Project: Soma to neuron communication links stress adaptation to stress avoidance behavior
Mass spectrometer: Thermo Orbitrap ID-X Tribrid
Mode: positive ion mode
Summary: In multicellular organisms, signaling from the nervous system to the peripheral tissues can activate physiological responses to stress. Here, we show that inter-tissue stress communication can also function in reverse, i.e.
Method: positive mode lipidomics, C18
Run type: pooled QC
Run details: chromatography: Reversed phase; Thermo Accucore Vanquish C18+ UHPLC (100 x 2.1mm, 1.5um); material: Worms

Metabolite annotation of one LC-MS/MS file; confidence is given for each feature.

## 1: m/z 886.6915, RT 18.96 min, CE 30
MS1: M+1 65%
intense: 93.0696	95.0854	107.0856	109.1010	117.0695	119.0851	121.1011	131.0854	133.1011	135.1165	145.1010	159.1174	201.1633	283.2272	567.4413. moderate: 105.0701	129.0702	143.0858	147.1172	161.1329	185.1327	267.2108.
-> Main product ions: 567.4413 C37H59O4+, 283.2272 C17H31O3+, 201.1633 C15H21+, 131.0854 C10H11+. Tentative composition C57H92NO6+.

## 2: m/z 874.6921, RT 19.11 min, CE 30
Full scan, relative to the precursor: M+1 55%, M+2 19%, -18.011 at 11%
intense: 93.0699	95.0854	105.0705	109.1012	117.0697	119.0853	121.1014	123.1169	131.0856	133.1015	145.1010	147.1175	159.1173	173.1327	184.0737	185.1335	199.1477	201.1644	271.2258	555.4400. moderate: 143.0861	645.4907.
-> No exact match. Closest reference: TG 56:10 ([M+NH4]+ 916.7389), shifted by -42.0470 (-C3H6). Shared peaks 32, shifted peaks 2. Likely C56H88O6, observed as [M+NH4]+. Probably C3H6 fewer (shorter chain); the site is not known. Treat the relationship as a lead only.

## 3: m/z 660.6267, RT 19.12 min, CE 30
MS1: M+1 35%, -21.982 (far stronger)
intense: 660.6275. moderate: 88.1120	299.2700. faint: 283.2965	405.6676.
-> Lipid Cer 41:0;O2 (C41H83NO3, [M+Na]+); chains and positions are not fixed. This ion alone may not settle the call.

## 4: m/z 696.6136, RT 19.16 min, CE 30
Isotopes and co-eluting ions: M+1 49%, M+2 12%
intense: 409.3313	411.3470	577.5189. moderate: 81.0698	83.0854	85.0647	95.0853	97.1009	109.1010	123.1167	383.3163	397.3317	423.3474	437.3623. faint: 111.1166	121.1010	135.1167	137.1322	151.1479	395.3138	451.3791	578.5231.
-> Peaks explained: 577.5189 C37H69O4+, 411.3470 C25H47O4+, 409.3313 C25H45O4+, 85.0647 C5H9O+. Lipid: TG 39:1 (C42H78O6, [M+NH4]+).

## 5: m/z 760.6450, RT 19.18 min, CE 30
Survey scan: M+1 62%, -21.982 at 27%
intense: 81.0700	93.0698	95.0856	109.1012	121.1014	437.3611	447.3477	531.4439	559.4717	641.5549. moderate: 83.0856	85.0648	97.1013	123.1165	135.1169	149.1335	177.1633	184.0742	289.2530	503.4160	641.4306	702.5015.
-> Composition C47H86NO6+; not identified further. Class: Glycerolipids.
